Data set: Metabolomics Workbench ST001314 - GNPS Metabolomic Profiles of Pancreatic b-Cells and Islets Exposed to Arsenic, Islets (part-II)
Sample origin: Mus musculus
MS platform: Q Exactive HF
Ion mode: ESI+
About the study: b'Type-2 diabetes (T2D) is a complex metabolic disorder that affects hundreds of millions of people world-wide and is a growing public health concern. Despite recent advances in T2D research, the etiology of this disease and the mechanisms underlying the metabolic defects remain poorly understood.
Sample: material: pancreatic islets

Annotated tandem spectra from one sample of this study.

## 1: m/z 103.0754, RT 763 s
ABUNDANT (> 20 %): 58.0654 / 60.0559 / 71.0492 [C4H7O+] / 84.9602 / 103.0752 [C5H11O2+ precursor] | LESS ABUNDANT (5–20 %): 56.9649 / 61.0397 / 70.9804 / 86.0594 | LOW ABUNDANCE (≤ 5 %): 53.0022
C5H11O2+; most likely C5H10O2 as [M+H]+. No structure assigned.
Candidates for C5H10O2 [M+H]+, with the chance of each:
Methyl isobutyrate, COC(=O)C(C)C: 0.44
Methyl butyrate, CCCC(=O)OC: 0.09
none of these: 0.47

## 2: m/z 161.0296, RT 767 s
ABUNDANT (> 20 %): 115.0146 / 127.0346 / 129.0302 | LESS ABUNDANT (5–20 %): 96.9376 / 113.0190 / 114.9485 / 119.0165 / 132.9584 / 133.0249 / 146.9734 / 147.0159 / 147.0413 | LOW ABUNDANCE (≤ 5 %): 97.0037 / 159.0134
No confident match or formula.

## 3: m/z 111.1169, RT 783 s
ABUNDANT (> 20 %): 69.0699 [C5H9+] | LESS ABUNDANT (5–20 %): 55.0545 [C4H7+] / 78.9941 / 83.0600 / 83.0855 [C6H11+] | LOW ABUNDANCE (≤ 5 %): 70.0648 / 70.0730 / 94.0646 / 111.1165 [C8H15+ precursor]
The ion is C8H15+.

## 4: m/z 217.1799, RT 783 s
ABUNDANT (> 20 %): 69.0698 [C5H9+] / 111.1168 [C8H15+] | LESS ABUNDANT (5–20 %): 55.0547 [C4H7+] / 80.9480 / 97.1016 [C7H13+] / 125.0959 / 185.0078 / 186.9688 / 202.9629 / 203.0181 / 203.1278 | LOW ABUNDANCE (≤ 5 %): 71.0856 [C5H11+] / 83.0859 [C6H11+] / 84.9591
C12H25O3+; most likely C12H24O3 as [M+H]+. No structure assigned.
Candidates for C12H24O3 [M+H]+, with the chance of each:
CC(C)C(=O)OCC(C)(C)C(O)C(C)C: 0.20
none of these: 0.80

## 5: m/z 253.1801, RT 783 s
ABUNDANT (> 20 %): 141.0546 [C7H9O3+] / 197.1172 [C11H17O3+] / 253.1829 | LESS ABUNDANT (5–20 %): 57.0702 [C4H9+] / 84.9597 / 97.0283 [C5H5O2+] / 98.9844 / 123.0440 [C7H7O2+] / 179.1064 [C11H15O2+] / 206.9279 / 224.9377 / 238.9448 | LOW ABUNDANCE (≤ 5 %): 90.9766 / 208.2059
C15H25O3+; most likely C15H24O3 as [M+H]+. No structure assigned.
Candidates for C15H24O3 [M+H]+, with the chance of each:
5,7-ditert-butyl-8-oxabicyclo[3.2.1]octane-3,6-dione, CC(C)(C)C1C(=O)C2(C(C)(C)C)CC(=O)CC1O2: 0.09
CC(C)(C)CC(=O)C=CC=CC(=O)OC(C)(C)C (in silico): 0.04
none of these: 0.87

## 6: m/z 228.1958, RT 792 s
ABUNDANT (> 20 %): 57.0702 [C4H9+] / 67.0543 [C5H7+] / 81.0698 [C6H9+] / 83.0855 [C6H11+] / 95.0855 [C7H11+] / 97.1014 [C7H13+] / 99.0077 / 109.1012 [C8H13+] / 117.0181 / 132.9028 / 133.1008 [C10H13+] / 175.1480 [C13H19+] / 193.1589 [C13H21O+] / 215.0959
The ion is C13H26NO2+.

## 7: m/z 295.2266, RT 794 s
ABUNDANT (> 20 %): 277.2161 [C18H29O2+] / 295.2275 [C18H31O3+ precursor] | LESS ABUNDANT (5–20 %): 71.0854 [C5H11+] / 81.0699 [C6H9+] / 84.9598 / 93.0698 [C7H9+] / 95.0856 [C7H11+] / 99.0800 [C6H11O+] / 109.1009 [C8H13+] / 151.1116 [C10H15O+] / 163.0313 / 235.1074 / 248.9001 / 266.9116
The ion is C18H31O3+.

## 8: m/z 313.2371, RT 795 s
ABUNDANT (> 20 %): 85.1012 [C6H13+] / 95.0852 [C7H11+] / 113.0961 [C7H13O+] / 121.1012 [C9H13+] / 165.1280 [C11H17O+] / 277.2158 [C18H29O2+] / 295.2269 [C18H31O3+] | LESS ABUNDANT (5–20 %): 57.0699 [C4H9+] / 81.0699 [C6H9+] / 139.1124 [C9H15O+] / 147.1169 [C11H15+] / 155.1068 [C9H15O2+] / 167.1068 [C10H15O2+] / 183.1368
The ion is C18H33O4+.

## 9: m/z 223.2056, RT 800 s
ABUNDANT (> 20 %): 135.1168 [C10H15+] / 167.1430 [C11H19O+] / 223.2057 [C15H27O+ precursor] | LESS ABUNDANT (5–20 %): 73.0648 [C4H9O+] / 107.0855 [C8H11+] / 111.0806 [C7H11O+] / 121.1012 [C9H13+] / 139.1118 [C9H15O+] / 181.1585 [C12H21O+] / 191.1794 [C14H23+] | LOW ABUNDANCE (≤ 5 %): 59.0494 [C3H7O+] / 83.0854 [C6H11+] / 125.0962 [C8H13O+] / 149.1324 [C11H17+]
The ion is C15H27O+.

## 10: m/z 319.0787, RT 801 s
ABUNDANT (> 20 %): 103.0542 [C8H7+] / 145.0646 [C10H9O+] / 155.0602 / 191.0159 [C10H7O2S+] / 319.0764 [C20H15O2S+ precursor] | LESS ABUNDANT (5–20 %): 127.0539 [C10H7+] / 128.0618 [C10H8+•] / 143.0490 [C10H7O+] | LOW ABUNDANCE (≤ 5 %): 84.9594 / 131.0489 [C9H7O+] / 146.0673 / 156.0621 / 192.0184 / 287.1510
C20H15O2S+; most likely C20H14O2S as [M+H]+. No structure assigned.
Candidates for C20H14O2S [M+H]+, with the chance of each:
2-naphthalen-2-ylsulfonylnaphthalene, O=S(=O)(c1ccc2ccccc2c1)c1ccc2ccccc2c1: 0.24
2-naphthalen-1-ylsulfonylnaphthalene, O=S(=O)(c1ccc2ccccc2c1)c1cccc2ccccc12: 0.12
1-naphthalen-1-ylsulfonylnaphthalene, O=S(=O)(c1cccc2ccccc12)c1cccc2ccccc12: 0.07
none of these: 0.57

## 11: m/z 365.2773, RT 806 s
ABUNDANT (> 20 %): 126.0524 [C4H9NNaO2+] / 262.2136 [C15H29NNaO+] / 307.2713 [C17H36N2NaO+] / 365.2782 [C19H38N2NaO3+ precursor] | LESS ABUNDANT (5–20 %): 240.2318 [C15H30NO+] | LOW ABUNDANCE (≤ 5 %): 241.2384 / 263.2187 / 295.0862 / 308.2770 / 351.1513
Lauramidopropyl betaine, CCCCCCCCCCCC(=O)NCCC[N+](C)(C)CC(=O)[O-] or a close isomer (C19H38N2O3, [M+Na]+).
Candidates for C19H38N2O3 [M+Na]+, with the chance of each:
Lauramidopropyl betaine, CCCCCCCCCCCC(=O)NCCC[N+](C)(C)CC(=O)[O-]: 0.93
none of these: 0.07

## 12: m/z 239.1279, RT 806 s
ABUNDANT (> 20 %): 193.1223 [C12H17O2+] / 221.1168 [C13H17O3+] | LESS ABUNDANT (5–20 %): 57.0701 [C4H9+] / 83.0855 [C6H11+] / 84.9599 / 90.9765 / 133.1014 [C10H13+] / 137.0598 [C8H9O2+] / 165.0549 [C9H9O3+] / 183.1731 / 191.1250 / 200.1300 / 224.9691 | LOW ABUNDANCE (≤ 5 %): 222.1196
C13H19O4+; most likely C13H18O4 as [M+H]+. No structure assigned.
